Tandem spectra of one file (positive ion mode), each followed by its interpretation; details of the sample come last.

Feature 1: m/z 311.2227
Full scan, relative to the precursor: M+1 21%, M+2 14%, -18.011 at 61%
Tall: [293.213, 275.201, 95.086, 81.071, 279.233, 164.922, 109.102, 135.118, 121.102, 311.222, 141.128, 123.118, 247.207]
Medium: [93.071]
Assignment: Ion formula C18H31O4+; adduct and structure open. Estimated probability 1.00. It comes off at 496 s. Energy setting: 25.
Annotated peaks: 81.071 = C6H9+; 93.071 = C7H9+; 95.086 = C7H11+; 109.102 = C8H13+; 121.102 = C9H13+; 123.118 = C9H15+; 135.118 = C10H15+; 141.128 = C9H17O+; 247.207 = C17H27O+ (loss of CH2O2 + H2O); 293.213 = C18H29O3+ (loss of H2O); 311.222 = C18H31O4+ precursor

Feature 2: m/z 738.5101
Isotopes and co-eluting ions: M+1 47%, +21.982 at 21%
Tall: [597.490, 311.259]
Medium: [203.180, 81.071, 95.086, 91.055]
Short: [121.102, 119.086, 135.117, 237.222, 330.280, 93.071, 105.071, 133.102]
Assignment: Fragments are those of a phosphatidylethanolamine. Mass fits PE 36:5, C41H72NO8P, as [M+H]+. It comes off at 497 s. Energy setting: 25.
Annotated peaks: 81.071 = C6H9+; 91.055 = C7H7+; 95.086 = C7H11+; 119.086 = C9H11+; 121.102 = C9H13+; 135.117 = C10H15+; 203.180 = C15H23+

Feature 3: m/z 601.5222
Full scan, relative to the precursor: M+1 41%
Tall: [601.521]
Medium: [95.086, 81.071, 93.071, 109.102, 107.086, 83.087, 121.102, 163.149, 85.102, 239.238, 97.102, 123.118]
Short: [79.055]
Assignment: Likely formula C39H70O5 ([M+H-H2O]+, ion C39H69O4+). Class: Glycerolipids. Estimated probability 0.93. It comes off at 501 s. Energy setting: 25.
Annotated peaks: 79.055 = C6H7+; 81.071 = C6H9+; 83.087 = C6H11+; 85.102 = C6H13+; 93.071 = C7H9+; 95.086 = C7H11+; 97.102 = C7H13+; 107.086 = C8H11+; 109.102 = C8H13+; 121.102 = C9H13+; 123.118 = C9H15+; 163.149 = C12H19+; 601.521 = C39H69O4+ precursor

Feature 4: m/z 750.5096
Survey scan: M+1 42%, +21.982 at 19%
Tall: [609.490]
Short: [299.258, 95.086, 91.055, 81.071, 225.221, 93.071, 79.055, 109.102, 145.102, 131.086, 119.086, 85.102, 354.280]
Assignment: PE 37:6, C42H72NO8P, [M+H]+; phosphatidylethanolamine by its class-specific fragments. It comes off at 505 s. Energy setting: 25.
Annotated peaks: 91.055 = C7H7+; 95.086 = C7H11+

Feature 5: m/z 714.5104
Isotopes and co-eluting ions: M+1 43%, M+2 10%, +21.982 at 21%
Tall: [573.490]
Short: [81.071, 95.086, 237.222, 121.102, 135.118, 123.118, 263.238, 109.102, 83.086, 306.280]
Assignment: Level 3: PE 34:3 | C39H72NO8P | [M+H]+. It comes off at 509 s. Energy setting: 25.
Annotated peaks: 81.071 = C6H9+; 95.086 = C7H11+

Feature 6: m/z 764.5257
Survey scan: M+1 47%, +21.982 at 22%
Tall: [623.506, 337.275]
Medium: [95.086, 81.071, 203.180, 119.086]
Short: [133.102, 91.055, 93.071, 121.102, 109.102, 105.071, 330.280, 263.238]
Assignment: Lipid: PE 38:6 (C43H74NO8P, [M+H]+). It comes off at 510 s. Energy setting: 25.
Annotated peaks: 81.071 = C6H9+; 91.055 = C7H7+; 95.086 = C7H11+; 119.086 = C9H11+; 133.102 = C10H13+; 203.180 = C15H23+

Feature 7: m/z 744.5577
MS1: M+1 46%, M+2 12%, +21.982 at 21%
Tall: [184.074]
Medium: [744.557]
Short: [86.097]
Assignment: Likely formula C41H78NO8P ([M+H]+, ion C41H79NO8P+). Estimated probability 1.00. It comes off at 516 s. Energy setting: 25.
Annotated peaks: 184.074 = C5H15NO4P+; 744.557 = C41H79NO8P+ precursor

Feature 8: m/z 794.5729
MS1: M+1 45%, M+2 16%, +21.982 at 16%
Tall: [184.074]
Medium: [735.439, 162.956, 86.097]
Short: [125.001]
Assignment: Ion formula C45H81NO8P+; adduct and structure open. Class: Glycerophospholipids. Estimated probability 1.00. It comes off at 516 s. Energy setting: 25.
Annotated peaks: 86.097 = C5H12N+; 184.074 = C5H15NO4P+

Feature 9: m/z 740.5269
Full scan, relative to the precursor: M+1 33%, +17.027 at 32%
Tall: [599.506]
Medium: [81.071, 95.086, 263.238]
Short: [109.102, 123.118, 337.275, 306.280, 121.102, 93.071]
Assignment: PE 36:4, C41H74NO8P, [M+H]+; phosphatidylethanolamine by its class-specific fragments. It comes off at 523 s. Energy setting: 25.
Annotated peaks: 81.071 = C6H9+; 95.086 = C7H11+

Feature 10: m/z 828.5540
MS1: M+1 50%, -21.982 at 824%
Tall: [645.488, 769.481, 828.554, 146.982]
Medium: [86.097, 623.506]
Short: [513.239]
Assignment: Likely formula C46H80NO8P ([M+Na]+, ion C46H80NNaO8P+). Estimated probability 0.96. It comes off at 524 s. Energy setting: 25.
Annotated peaks: 86.097 = C5H12N+; 146.982 = C2H5NaO4P+; 645.488 = C34H71NaO7P+; 828.554 = C46H80NNaO8P+ precursor

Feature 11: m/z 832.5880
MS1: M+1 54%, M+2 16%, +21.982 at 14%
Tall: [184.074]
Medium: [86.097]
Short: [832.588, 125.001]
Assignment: Likely formula C48H82NO8P ([M+H]+, ion C48H83NO8P+). Estimated probability 0.99. It comes off at 525 s. Energy setting: 25.
Annotated peaks: 86.097 = C5H12N+; 184.074 = C5H15NO4P+; 832.588 = C48H83NO8P+ precursor

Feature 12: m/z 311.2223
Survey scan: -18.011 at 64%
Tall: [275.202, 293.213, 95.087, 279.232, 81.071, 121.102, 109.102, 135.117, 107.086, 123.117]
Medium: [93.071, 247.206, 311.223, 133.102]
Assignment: Ion formula C18H31O4+; adduct and structure open. Estimated probability 1.00. It comes off at 528 s. Energy setting: 25.
Annotated peaks: 81.071 = C6H9+; 93.071 = C7H9+; 95.087 = C7H11+; 107.086 = C8H11+; 109.102 = C8H13+; 121.102 = C9H13+; 123.117 = C9H15+; 133.102 = C10H13+; 135.117 = C10H15+; 275.202 = C18H27O2+ (loss of 2 H2O); 293.213 = C18H29O3+ (loss of H2O); 311.223 = C18H31O4+ precursor

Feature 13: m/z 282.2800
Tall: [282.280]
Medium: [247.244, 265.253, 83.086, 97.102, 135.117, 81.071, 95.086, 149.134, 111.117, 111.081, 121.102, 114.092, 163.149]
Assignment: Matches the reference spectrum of FA 18:1 amide: C18H35NO, ion [M+H]+. It comes off at 529 s. Energy setting: 25.
Annotated peaks: 81.071 = C6H9+; 83.086 = C6H11+; 95.086 = C7H11+; 97.102 = C7H13+; 111.081 = C7H11O+; 111.117 = C8H15+; 114.092 = C6H12NO+; 121.102 = C9H13+; 135.117 = C10H15+; 149.134 = C11H17+; 247.244 = C18H31+ (loss of H2O + NH3); 282.280 = C18H36NO+ precursor

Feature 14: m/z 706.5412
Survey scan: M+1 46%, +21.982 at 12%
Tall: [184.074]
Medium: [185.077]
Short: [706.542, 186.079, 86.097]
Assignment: PC 30:0, C38H76NO8P, [M+H]+; phosphatidylcholine by its class-specific fragments. It comes off at 530 s. Energy setting: 25.
Annotated peaks: 184.074 = C5H15NO4P+; 706.542 = C38H77NO8P+ precursor

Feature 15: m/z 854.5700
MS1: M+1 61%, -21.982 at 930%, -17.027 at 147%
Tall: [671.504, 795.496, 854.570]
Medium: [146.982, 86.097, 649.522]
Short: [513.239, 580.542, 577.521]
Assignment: Likely formula C48H82NO8P ([M+Na]+, ion C48H82NNaO8P+). Estimated probability 0.92. It comes off at 531 s. Energy setting: 25.
Annotated peaks: 86.097 = C5H12N+; 146.982 = C2H5NaO4P+; 671.504 = C36H73NaO7P+; 854.570 = C48H82NNaO8P+ precursor

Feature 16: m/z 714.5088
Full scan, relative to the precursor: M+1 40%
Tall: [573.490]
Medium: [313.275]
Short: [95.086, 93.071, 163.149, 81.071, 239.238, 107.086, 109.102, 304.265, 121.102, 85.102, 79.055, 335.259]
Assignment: [M+H]+ of PE 34:3, C39H72NO8P (rule-based lipid annotation). It comes off at 532 s. Energy setting: 25.
Annotated peaks: 93.071 = C7H9+; 95.086 = C7H11+; 163.149 = C12H19+

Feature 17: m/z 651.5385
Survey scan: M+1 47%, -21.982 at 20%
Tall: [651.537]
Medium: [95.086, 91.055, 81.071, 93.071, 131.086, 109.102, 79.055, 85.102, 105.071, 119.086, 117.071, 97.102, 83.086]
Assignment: Likely formula C43H72O5 ([M+H-H2O]+, ion C43H71O4+). Estimated probability 0.93. It comes off at 533 s. Energy setting: 25.
Annotated peaks: 79.055 = C6H7+; 81.071 = C6H9+; 83.086 = C6H11+; 85.102 = C6H13+; 91.055 = C7H7+; 93.071 = C7H9+; 95.086 = C7H11+; 97.102 = C7H13+; 105.071 = C8H9+; 109.102 = C8H13+; 117.071 = C9H9+; 119.086 = C9H11+; 131.086 = C10H11+; 651.537 = C43H71O4+ precursor

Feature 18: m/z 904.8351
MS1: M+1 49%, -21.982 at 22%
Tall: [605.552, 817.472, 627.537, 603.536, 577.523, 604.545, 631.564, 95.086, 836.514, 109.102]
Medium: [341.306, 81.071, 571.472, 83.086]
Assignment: [M+NH4]+ of TG 54:2, C57H106O6 (rule-based lipid annotation). It comes off at 534 s. Energy setting: 25.
Annotated peaks: 81.071 = C6H9+; 83.086 = C6H11+; 95.086 = C7H11+; 109.102 = C8H13+; 577.523 = C37H69O4+

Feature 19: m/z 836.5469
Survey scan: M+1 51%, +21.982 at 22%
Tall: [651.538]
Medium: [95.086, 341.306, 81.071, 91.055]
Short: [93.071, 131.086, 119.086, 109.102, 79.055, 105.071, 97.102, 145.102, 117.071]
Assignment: Level 3: PS 40:6 | C46H78NO10P | [M+H]+. It comes off at 534 s. Energy setting: 25.
Annotated peaks: 81.071 = C6H9+; 91.055 = C7H7+; 93.071 = C7H9+; 95.086 = C7H11+; 131.086 = C10H11+

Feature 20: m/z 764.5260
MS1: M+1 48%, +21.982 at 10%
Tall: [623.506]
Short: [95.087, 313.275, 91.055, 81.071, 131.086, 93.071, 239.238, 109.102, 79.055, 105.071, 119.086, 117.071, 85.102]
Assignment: Level 3: PE 38:6 | C43H74NO8P | [M+H]+. It comes off at 537 s. Energy setting: 25.
Annotated peaks: 95.087 = C7H11+

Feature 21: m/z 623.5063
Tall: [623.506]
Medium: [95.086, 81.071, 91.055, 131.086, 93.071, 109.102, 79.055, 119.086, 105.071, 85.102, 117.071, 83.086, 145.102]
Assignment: Likely formula C41H68O5 ([M+H-H2O]+, ion C41H67O4+). Class: Glycerolipids. Estimated probability 0.95. It comes off at 542 s. Energy setting: 25.
Annotated peaks: 79.055 = C6H7+; 81.071 = C6H9+; 83.086 = C6H11+; 85.102 = C6H13+; 91.055 = C7H7+; 93.071 = C7H9+; 95.086 = C7H11+; 105.071 = C8H9+; 109.102 = C8H13+; 117.071 = C9H9+; 119.086 = C9H11+; 131.086 = C10H11+; 145.102 = C11H13+; 623.506 = C41H67O4+ precursor

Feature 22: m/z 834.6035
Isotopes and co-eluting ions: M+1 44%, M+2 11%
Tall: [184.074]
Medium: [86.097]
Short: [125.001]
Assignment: [M+H]+ of PC 40:6, C48H84NO8P (rule-based lipid annotation). It comes off at 546 s. Energy setting: 25.
Annotated peaks: 86.097 = C5H12N+; 184.074 = C5H15NO4P+

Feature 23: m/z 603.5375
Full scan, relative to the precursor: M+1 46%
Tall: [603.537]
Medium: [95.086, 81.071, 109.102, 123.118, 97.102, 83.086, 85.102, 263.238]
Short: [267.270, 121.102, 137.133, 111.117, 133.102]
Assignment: Ion formula C39H71O4+; adduct and structure open. Estimated probability 0.99. It comes off at 549 s. Energy setting: 25.
Annotated peaks: 81.071 = C6H9+; 83.086 = C6H11+; 85.102 = C6H13+; 95.086 = C7H11+; 97.102 = C7H13+; 109.102 = C8H13+; 111.117 = C8H15+; 121.102 = C9H13+; 123.118 = C9H15+; 133.102 = C10H13+; 137.133 = C10H17+; 267.270 = C18H35O+; 603.537 = C39H71O4+ precursor

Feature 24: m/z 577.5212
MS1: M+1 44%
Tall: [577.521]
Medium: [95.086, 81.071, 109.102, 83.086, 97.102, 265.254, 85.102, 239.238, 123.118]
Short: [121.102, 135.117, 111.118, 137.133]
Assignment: Ion formula C37H69O4+; adduct and structure open. Class: Glycerolipids. Estimated probability 1.00. It comes off at 550 s. Energy setting: 25.
Annotated peaks: 81.071 = C6H9+; 83.086 = C6H11+; 85.102 = C6H13+; 95.086 = C7H11+; 97.102 = C7H13+; 109.102 = C8H13+; 111.118 = C8H15+; 121.102 = C9H13+; 123.118 = C9H15+; 135.117 = C10H15+; 137.133 = C10H17+; 577.521 = C37H69O4+ precursor

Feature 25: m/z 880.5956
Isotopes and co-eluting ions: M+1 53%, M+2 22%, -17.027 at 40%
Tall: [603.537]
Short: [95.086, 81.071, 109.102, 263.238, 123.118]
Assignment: phosphatidylinositol; PI 36:2; C45H83O13P; [M+NH4]+. It comes off at 551 s. Energy setting: 25.
Annotated peaks: 95.086 = C7H11+

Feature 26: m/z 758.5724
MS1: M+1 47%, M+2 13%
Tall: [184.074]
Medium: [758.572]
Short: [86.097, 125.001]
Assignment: Lipid PC 34:2 (C42H80NO8P, [M+H]+); chains and positions are not fixed. Estimated probability 0.99. It comes off at 552 s. Energy setting: 25.
Annotated peaks: 86.097 = C5H12N+; 184.074 = C5H15NO4P+; 758.572 = C42H81NO8P+ precursor

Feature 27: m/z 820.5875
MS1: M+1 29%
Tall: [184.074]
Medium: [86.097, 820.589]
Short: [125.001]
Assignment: Likely formula C47H82NO8P ([M+H]+, ion C47H83NO8P+). Class: Glycerophospholipids. Estimated probability 0.97. It comes off at 555 s. Energy setting: 25.
Annotated peaks: 86.097 = C5H12N+; 184.074 = C5H15NO4P+; 820.589 = C47H83NO8P+ precursor

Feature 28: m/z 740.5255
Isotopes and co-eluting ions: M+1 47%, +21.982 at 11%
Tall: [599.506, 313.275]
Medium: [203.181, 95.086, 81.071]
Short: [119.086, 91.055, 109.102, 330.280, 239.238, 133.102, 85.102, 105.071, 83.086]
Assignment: Lipid: PE 36:4 (C41H74NO8P, [M+H]+). It comes off at 561 s. Energy setting: 25.
Annotated peaks: 81.071 = C6H9+; 91.055 = C7H7+; 95.086 = C7H11+; 109.102 = C8H13+; 119.086 = C9H11+; 203.181 = C15H23+; 239.238 = C16H31O+; 599.506 = C39H67O4+

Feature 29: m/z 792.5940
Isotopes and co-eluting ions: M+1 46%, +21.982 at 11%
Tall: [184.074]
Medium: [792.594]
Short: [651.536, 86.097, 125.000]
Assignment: Level 3: PC O-38:6 | C46H82NO7P | [M+H]+. It comes off at 564 s. Energy setting: 25.
Annotated peaks: 86.097 = C5H12N+; 184.074 = C5H15NO4P+; 651.536 = C36H76O7P+; 792.594 = C46H83NO7P+ precursor

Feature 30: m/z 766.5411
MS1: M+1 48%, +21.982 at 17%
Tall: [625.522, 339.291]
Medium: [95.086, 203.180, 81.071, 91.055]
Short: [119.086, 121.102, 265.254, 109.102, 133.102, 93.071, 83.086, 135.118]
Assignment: Level 3: PE 38:5 | C43H76NO8P | [M+H]+. Sum composition; the individual chains are not resolved. It comes off at 564 s. Energy setting: 25.
Annotated peaks: 81.071 = C6H9+; 91.055 = C7H7+; 95.086 = C7H11+; 119.086 = C9H11+; 121.102 = C9H13+; 203.180 = C15H23+

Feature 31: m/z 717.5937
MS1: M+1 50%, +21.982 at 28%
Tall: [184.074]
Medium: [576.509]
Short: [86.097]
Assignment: Likely formula C40H81N2O6P ([M+H]+, ion C40H82N2O6P+). Estimated probability 1.00. It comes off at 568 s. Energy setting: 25.
Annotated peaks: 184.074 = C5H15NO4P+

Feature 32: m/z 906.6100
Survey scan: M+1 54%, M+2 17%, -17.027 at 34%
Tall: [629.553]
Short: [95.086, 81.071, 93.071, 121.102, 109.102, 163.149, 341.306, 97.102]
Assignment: Fragments are those of a phosphatidylinositol. Mass fits PI 38:3, C47H85O13P, as [M+NH4]+. It comes off at 569 s. Energy setting: 25.
Annotated peaks: 95.086 = C7H11+

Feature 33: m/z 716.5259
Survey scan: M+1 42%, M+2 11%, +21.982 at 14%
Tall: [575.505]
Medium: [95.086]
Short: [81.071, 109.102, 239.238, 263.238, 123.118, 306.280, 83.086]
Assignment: phosphatidylethanolamine; PE 34:2; C39H74NO8P; [M+H]+. Sum composition; the individual chains are not resolved. It comes off at 572 s. Energy setting: 25.
Annotated peaks: 81.071 = C6H9+; 95.086 = C7H11+

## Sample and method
Source: Mus musculus
Instrument: Thermo Q Exactive Plus Orbitrap
This injection: genotype: wild type; method: positive mode, reversed phase C18; material: liver; treatment: normal diet; time: 16 weeks; chromatography: Reversed phase; ACQUITY UPLC CSH C18 (100 x 2.1mm,1.7um)
Project: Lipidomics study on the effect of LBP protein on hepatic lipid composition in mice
